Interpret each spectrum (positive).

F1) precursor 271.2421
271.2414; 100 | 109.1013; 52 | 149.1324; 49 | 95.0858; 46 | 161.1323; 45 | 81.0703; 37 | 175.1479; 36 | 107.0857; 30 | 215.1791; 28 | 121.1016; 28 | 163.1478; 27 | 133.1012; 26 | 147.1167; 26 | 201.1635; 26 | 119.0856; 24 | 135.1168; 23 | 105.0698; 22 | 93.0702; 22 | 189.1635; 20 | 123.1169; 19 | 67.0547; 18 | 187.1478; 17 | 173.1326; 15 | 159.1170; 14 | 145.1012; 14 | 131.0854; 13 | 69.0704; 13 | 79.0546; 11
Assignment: Unassigned. Retention 384 s.

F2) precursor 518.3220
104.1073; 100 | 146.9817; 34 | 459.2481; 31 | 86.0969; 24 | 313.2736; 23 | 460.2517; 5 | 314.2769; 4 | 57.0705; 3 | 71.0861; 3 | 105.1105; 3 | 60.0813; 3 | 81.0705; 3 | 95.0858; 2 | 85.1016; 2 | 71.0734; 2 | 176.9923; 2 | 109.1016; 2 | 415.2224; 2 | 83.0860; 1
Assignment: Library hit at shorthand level: LPC 16:0 | C24H50NO7P | [M+Na]+. Retention 361 s.
Annotated peaks: 57.0705 C4H9+ | 60.0813 C3H10N+ | 71.0861 C5H11+ | 81.0705 C6H9+ | 83.0860 C6H11+ | 85.1016 C6H13+ | 86.0969 C5H12N+ | 95.0858 C7H11+ | 104.1073 C5H14NO+ | 109.1016 C8H13+ | 146.9817 C2H5NaO4P+ | 176.9923 C3H7NaO5P+ | 313.2736 C19H37O3+ | 415.2224 C19H37NaO6P+ | 459.2481 C21H41NaO7P+ loss of C3H9N

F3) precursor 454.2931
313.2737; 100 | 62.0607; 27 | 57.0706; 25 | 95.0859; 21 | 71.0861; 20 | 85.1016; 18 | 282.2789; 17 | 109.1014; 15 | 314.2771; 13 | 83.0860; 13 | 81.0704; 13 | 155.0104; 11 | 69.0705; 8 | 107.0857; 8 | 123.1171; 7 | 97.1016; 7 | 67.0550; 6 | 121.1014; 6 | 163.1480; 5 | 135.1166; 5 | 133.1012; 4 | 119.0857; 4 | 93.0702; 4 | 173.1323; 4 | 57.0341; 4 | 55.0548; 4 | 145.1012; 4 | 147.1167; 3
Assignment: Level 3: LPE 16:0 | C21H44NO7P | [M+H]+. Retention 358 s.
Annotated peaks: 57.0706 C4H9+ | 62.0607 C2H8NO+ | 67.0550 C5H7+ | 69.0705 C5H9+ | 71.0861 C5H11+ | 81.0704 C6H9+ | 83.0860 C6H11+ | 85.1016 C6H13+ | 95.0859 C7H11+ | 97.1016 C7H13+ | 107.0857 C8H11+ | 109.1014 C8H13+ | 119.0857 C9H11+ | 123.1171 C9H15+ | 155.0104 C3H8O5P+ | 163.1480 C12H19+ | 282.2789 C18H36NO+ | 313.2737 C19H37O3+

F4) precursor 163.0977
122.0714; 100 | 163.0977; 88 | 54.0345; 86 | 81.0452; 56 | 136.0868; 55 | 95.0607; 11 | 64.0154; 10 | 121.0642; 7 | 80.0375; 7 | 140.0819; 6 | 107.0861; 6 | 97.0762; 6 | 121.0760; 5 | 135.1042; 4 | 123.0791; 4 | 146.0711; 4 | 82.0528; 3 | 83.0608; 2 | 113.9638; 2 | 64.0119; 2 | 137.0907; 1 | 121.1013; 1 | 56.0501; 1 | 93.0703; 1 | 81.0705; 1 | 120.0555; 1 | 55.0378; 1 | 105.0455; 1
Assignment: C8H12N4O, [M+H-H2O]+, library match (level 2). SMILES N1C=NCC(c2nc(CC)no2)C1. (Organoheterocyclic compounds). Retention 564 s.
Annotated peaks: 54.0345 C3H4N+ | 81.0452 C4H5N2+ loss of C4H6N2 | 95.0607 C5H7N2+ loss of C3H4N2 | 97.0762 C5H9N2+ loss of C3H2N2 | 121.0760 C7H9N2+ loss of CH2N2 | 122.0714 C6H8N3+ loss of C2H3N | 136.0868 C7H10N3+ loss of HCN | 163.0977 C8H11N4+ (precursor)

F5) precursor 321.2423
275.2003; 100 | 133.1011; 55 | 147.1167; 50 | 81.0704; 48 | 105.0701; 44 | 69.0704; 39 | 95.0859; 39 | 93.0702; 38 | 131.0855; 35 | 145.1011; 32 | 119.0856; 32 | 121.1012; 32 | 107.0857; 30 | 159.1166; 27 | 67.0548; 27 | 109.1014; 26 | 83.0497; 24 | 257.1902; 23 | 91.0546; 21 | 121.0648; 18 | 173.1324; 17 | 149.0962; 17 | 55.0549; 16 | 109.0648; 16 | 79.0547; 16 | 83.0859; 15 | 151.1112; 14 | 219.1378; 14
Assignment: Formula only (level 4): C20H32O3, [M+H]+. Retention 392 s.
Annotated peaks: 55.0549 C4H7+ | 67.0548 C5H7+ | 69.0704 C5H9+ | 79.0547 C6H7+ | 81.0704 C6H9+ | 83.0497 C5H7O+ | 83.0859 C6H11+ | 91.0546 C7H7+ | 93.0702 C7H9+ | 95.0859 C7H11+ | 105.0701 C8H9+ | 107.0857 C8H11+ | 109.0648 C7H9O+ | 109.1014 C8H13+ | 119.0856 C9H11+ | 121.0648 C8H9O+ | 131.0855 C10H11+ | 145.1011 C11H13+ | 147.1167 C11H15+ | 149.0962 C10H13O+ | 151.1112 C10H15O+ | 159.1166 C12H15+ | 173.1324 C13H17+ | 219.1378 C14H19O2+ | 257.1902 C18H25O+ loss of C2H8O2 | 275.2003 C18H27O2+ loss of C2H6O

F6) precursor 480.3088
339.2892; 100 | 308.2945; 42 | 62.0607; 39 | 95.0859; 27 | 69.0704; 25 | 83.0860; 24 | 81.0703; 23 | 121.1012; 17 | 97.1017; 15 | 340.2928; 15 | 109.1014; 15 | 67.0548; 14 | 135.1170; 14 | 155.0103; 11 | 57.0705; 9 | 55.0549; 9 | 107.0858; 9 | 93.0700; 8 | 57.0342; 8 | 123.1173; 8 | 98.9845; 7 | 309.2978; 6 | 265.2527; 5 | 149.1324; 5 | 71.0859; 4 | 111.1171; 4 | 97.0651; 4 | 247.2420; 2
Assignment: Lipid: LPE 18:1 (C23H46NO7P, [M+H]+). Double-bond position and branching are not determined. Retention 370 s.
Annotated peaks: 55.0549 C4H7+ | 57.0342 C3H5O+ | 57.0705 C4H9+ | 62.0607 C2H8NO+ | 67.0548 C5H7+ | 69.0704 C5H9+ | 71.0859 C5H11+ | 81.0703 C6H9+ | 83.0860 C6H11+ | 93.0700 C7H9+ | 95.0859 C7H11+ | 97.0651 C6H9O+ | 97.1017 C7H13+ | 98.9845 H4O4P+ | 107.0858 C8H11+ | 109.1014 C8H13+ | 111.1171 C8H15+ | 123.1173 C9H15+ | 149.1324 C11H17+ | 155.0103 C3H8O5P+ | 265.2527 C18H33O+ | 308.2945 C20H38NO+ | 339.2892 C21H39O3+

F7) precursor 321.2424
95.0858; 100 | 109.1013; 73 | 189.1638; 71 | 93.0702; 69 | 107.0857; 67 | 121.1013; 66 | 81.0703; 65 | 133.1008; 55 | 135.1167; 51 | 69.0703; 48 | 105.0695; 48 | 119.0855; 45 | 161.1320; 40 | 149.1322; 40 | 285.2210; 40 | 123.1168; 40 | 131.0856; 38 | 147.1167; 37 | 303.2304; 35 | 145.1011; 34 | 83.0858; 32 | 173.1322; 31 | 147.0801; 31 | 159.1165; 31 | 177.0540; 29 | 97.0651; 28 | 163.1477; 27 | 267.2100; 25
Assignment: Level 3: C20H32O3 | [M+H]+ | Grindelic acid or isomer | CC1=CCC2C(C)(C)CCCC2(C)C12CCC(C)(CC(=O)O)O2 The spectrum does not separate it from CC1=CCC(C(C)(C)O)CCC(C)=CCCC(C(=O)O)=CCC1. Retention 212 s.
Annotated peaks: 69.0703 C5H9+ | 81.0703 C6H9+ | 83.0858 C6H11+ | 93.0702 C7H9+ | 95.0858 C7H11+ | 97.0651 C6H9O+ | 105.0695 C8H9+ | 107.0857 C8H11+ | 109.1013 C8H13+ | 119.0855 C9H11+ | 123.1168 C9H15+ | 145.1011 C11H13+ | 147.1167 C11H15+ | 149.1322 C11H17+ | 159.1165 C12H15+ | 161.1320 C12H17+ | 163.1477 C12H19+ | 173.1322 C13H17+ | 189.1638 C14H21+

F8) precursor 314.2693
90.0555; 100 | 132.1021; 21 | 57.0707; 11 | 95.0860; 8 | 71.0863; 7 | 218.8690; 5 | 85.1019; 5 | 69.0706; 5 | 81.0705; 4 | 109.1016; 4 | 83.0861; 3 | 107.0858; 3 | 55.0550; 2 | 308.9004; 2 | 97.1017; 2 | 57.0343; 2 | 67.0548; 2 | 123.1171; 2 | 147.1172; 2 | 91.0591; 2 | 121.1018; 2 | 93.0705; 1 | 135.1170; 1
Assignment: [M+H]+ of C18H35NO3; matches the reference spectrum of CCCCCCCCCCCCCCC(=O)NC(C)C(=O)O. Chain, branch and double-bond positions are not determined. Retention 415 s.
Annotated peaks: 55.0550 C4H7+ | 57.0707 C4H9+ | 67.0548 C5H7+ | 69.0706 C5H9+ | 71.0863 C5H11+ | 81.0705 C6H9+ | 83.0861 C6H11+ | 85.1019 C6H13+ | 90.0555 C3H8NO2+ | 95.0860 C7H11+ | 97.1017 C7H13+ | 109.1016 C8H13+ | 123.1171 C9H15+

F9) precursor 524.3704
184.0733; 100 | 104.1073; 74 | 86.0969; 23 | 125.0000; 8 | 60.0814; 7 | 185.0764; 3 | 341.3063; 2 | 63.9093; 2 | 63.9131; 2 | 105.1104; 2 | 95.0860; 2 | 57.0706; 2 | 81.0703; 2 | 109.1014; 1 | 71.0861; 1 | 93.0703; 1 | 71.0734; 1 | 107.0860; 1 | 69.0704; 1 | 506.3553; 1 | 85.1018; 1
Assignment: Lipid: LPC 18:0 (C26H54NO7P, [M+H]+). Retention 411 s.
Annotated peaks: 60.0814 C3H10N+ | 86.0969 C5H12N+ | 104.1073 C5H14NO+ | 125.0000 C2H6O4P+ | 184.0733 C5H15NO4P+

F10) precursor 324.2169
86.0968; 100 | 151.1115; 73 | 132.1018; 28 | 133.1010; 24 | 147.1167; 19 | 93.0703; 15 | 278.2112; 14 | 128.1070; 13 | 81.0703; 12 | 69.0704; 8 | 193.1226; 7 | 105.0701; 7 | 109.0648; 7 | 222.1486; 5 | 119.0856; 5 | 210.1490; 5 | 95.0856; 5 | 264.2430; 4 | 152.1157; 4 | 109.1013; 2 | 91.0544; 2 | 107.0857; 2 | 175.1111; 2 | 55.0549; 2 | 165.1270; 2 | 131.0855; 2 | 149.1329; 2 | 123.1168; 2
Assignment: JA-L-Ile, C18H29NO4, [M+H]+, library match (level 2). SMILES CCC=CCC1C(=O)CCC1CC(=O)NC(C(=O)O)C(C)CC Isomers are not excluded. Retention 237 s.
Annotated peaks: 55.0549 C4H7+ | 69.0704 C5H9+ | 81.0703 C6H9+ | 86.0968 C5H12N+ | 91.0544 C7H7+ | 93.0703 C7H9+ | 95.0856 C7H11+ | 105.0701 C8H9+ | 107.0857 C8H11+ | 109.0648 C7H9O+ | 109.1013 C8H13+ | 119.0856 C9H11+ | 123.1168 C9H15+ | 128.1070 C7H14NO+ | 131.0855 C10H11+ | 132.1018 C6H14NO2+ | 147.1167 C11H15+ | 151.1115 C10H15O+ | 165.1270 C11H17O+ | 175.1111 C12H15O+ | 193.1226 C12H17O2+ | 210.1490 C12H20NO2+ | 222.1486 C13H20NO2+ | 278.2112 C17H28NO2+ loss of CH2O2

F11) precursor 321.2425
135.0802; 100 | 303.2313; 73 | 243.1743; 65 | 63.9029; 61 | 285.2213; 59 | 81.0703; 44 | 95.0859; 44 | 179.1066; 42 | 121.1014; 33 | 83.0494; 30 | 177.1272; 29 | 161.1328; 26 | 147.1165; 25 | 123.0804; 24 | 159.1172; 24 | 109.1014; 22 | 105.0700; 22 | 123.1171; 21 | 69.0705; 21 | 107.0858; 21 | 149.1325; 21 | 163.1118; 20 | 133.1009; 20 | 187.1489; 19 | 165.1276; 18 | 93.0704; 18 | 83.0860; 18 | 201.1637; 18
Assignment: C20H32O3, seen as [M+H]+. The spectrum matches 5-(1,2,4a,5-tetramethyl-7-oxo-3,4,8,8a-tetrahydro-2H-naphthalen-1-yl)-3-methylpentanoic acid, CC1=CC(=O)CC2C1(C)CCC(C)C2(C)CCC(C)CC(=O)O (MSI level 2). Retention 309 s.
Annotated peaks: 69.0705 C5H9+ | 81.0703 C6H9+ | 83.0494 C5H7O+ | 83.0860 C6H11+ | 93.0704 C7H9+ | 95.0859 C7H11+ | 105.0700 C8H9+ | 107.0858 C8H11+ | 109.1014 C8H13+ | 123.0804 C8H11O+ | 123.1171 C9H15+ | 135.0802 C9H11O+ | 147.1165 C11H15+ | 149.1325 C11H17+ | 159.1172 C12H15+ | 161.1328 C12H17+ | 163.1118 C11H15O+ | 165.1276 C11H17O+ | 177.1272 C12H17O+ | 187.1489 C14H19+ | 201.1637 C15H21+ | 243.1743 C17H23O+ loss of C3H10O2 | 285.2213 C20H29O+ loss of 2 H2O | 303.2313 C20H31O2+ loss of H2O

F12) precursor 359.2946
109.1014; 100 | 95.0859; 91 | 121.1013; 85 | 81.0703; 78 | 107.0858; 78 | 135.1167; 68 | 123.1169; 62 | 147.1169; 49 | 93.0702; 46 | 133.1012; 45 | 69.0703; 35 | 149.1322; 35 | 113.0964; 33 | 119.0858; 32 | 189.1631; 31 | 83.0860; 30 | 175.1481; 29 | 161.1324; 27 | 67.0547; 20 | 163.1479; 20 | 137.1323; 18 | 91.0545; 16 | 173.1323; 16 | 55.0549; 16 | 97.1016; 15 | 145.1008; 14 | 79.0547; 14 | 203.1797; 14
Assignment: C24H40O3, seen as [M+H-H2O]+. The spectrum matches Lithocholic acid, CC(CCC(=O)O)C1CCC2C3CCC4CC(O)CCC4(C)C3CCC12C (MSI level 2). Retention 390 s.
Annotated peaks: 67.0547 C5H7+ | 69.0703 C5H9+ | 79.0547 C6H7+ | 81.0703 C6H9+ | 83.0860 C6H11+ | 93.0702 C7H9+ | 95.0859 C7H11+ | 97.1016 C7H13+ | 107.0858 C8H11+ | 109.1014 C8H13+ | 119.0858 C9H11+ | 123.1169 C9H15+ | 137.1323 C10H17+ | 145.1008 C11H13+ | 147.1169 C11H15+ | 149.1322 C11H17+ | 161.1324 C12H17+ | 163.1479 C12H19+ | 173.1323 C13H17+ | 175.1481 C13H19+ | 189.1631 C14H21+ | 203.1797 C15H23+

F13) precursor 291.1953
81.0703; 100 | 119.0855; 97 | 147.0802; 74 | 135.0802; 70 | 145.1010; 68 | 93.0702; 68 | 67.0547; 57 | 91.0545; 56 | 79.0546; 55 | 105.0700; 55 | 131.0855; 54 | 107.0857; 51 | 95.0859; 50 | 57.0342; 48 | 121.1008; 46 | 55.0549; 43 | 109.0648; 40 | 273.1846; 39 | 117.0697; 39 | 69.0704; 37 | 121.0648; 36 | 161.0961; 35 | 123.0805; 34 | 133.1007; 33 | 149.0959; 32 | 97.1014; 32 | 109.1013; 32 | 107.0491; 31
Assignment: No confident match or formula. Retention 246 s.

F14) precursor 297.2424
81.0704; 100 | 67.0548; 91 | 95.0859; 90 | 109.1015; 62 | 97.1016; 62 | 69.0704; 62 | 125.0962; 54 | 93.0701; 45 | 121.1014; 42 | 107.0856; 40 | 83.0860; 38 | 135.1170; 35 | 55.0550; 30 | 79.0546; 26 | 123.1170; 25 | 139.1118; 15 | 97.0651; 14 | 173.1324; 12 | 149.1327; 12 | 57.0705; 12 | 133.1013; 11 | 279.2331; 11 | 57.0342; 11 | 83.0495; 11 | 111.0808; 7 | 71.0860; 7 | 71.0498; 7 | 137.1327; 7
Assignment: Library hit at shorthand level: FA 18:1;O2 | C18H34O4 | [M+H-H2O]+. Retention 298 s.
Annotated peaks: 55.0550 C4H7+ | 57.0342 C3H5O+ | 57.0705 C4H9+ | 67.0548 C5H7+ | 69.0704 C5H9+ | 71.0498 C4H7O+ | 71.0860 C5H11+ | 79.0546 C6H7+ | 81.0704 C6H9+ | 83.0495 C5H7O+ | 83.0860 C6H11+ | 93.0701 C7H9+ | 95.0859 C7H11+ | 97.0651 C6H9O+ | 97.1016 C7H13+ | 107.0856 C8H11+ | 109.1015 C8H13+ | 111.0808 C7H11O+ | 123.1170 C9H15+ | 125.0962 C8H13O+ | 137.1327 C10H17+ | 139.1118 C9H15O+ | 149.1327 C11H17+ | 279.2331 C18H31O2+ loss of H2O

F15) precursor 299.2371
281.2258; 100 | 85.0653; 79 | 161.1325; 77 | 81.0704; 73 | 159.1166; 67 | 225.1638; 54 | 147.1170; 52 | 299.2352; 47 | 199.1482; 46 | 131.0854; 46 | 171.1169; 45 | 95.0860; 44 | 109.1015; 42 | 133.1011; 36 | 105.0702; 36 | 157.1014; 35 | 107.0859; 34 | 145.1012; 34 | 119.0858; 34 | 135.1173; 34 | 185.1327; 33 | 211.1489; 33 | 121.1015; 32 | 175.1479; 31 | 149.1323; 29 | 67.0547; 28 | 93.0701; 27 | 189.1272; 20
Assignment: pregnenolone, C21H32O2, [M+H-H2O]+, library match (level 2). SMILES C12CCC3(C)C(C(C)=O)CCC3C1CC=C1CC(O)CCC12C. Compound class: Lipids and lipid-like molecules > Steroids and steroid derivatives. Retention 310 s.
Annotated peaks: 81.0704 C6H9+ | 85.0653 C5H9O+ | 93.0701 C7H9+ | 95.0860 C7H11+ | 105.0702 C8H9+ | 107.0859 C8H11+ | 109.1015 C8H13+ | 119.0858 C9H11+ | 131.0854 C10H11+ | 145.1012 C11H13+ | 147.1170 C11H15+ | 149.1323 C11H17+ | 157.1014 C12H13+ | 159.1166 C12H15+ | 161.1325 C12H17+ | 171.1169 C13H15+ | 175.1479 C13H19+ | 185.1327 C14H17+ | 189.1272 C13H17O+ | 199.1482 C15H19+ | 211.1489 C16H19+ loss of C5H12O | 225.1638 C17H21+ loss of C4H10O | 281.2258 C21H29+ loss of H2O | 299.2352 C21H31O+ (precursor)

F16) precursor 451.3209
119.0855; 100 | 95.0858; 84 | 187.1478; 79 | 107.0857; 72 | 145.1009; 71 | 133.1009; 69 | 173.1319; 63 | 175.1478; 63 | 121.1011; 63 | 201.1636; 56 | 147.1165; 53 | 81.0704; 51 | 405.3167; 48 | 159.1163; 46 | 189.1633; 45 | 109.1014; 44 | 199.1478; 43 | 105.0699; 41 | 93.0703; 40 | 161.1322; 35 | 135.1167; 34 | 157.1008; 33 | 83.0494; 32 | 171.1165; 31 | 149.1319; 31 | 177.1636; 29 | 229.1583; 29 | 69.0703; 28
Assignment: Formula C30H42O3, ion [M+H]+. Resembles Dysolenticin B (C12CC=C3C(CCC4(C)C(C5=CC(C=C(C)C)OC5=O)CCC34C)C1(C)CCC(=O)C2(C)C) but not peak for peak; possibly an isomer. Class: Prenol lipids. Retention 247 s.
Annotated peaks: 107.0857 C8H11+ | 119.0855 C9H11+ | 145.1009 C11H13+ | 147.1165 C11H15+ | 149.1319 C11H17+ | 157.1008 C12H13+ | 159.1163 C12H15+ | 161.1322 C12H17+ | 171.1165 C13H15+ | 173.1319 C13H17+ | 175.1478 C13H19+ | 177.1636 C13H21+ | 187.1478 C14H19+ | 189.1633 C14H21+ | 199.1478 C15H19+ | 201.1636 C15H21+ | 229.1583 C16H21O+ | 405.3167 C29H41O+ loss of CH2O2

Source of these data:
Organism: Euphorbiaceae
Instrument: Q-Exactive Plus
Preparation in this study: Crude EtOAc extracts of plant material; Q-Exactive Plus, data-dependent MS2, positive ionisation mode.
Extract: ethyl acetate
Method: Q-Exactive Plus, ddMS2, positive mode
Material: plant crude extract
Setting: New Caledonia
Project: New Caledonian Euphorbiaceae part1
Accession: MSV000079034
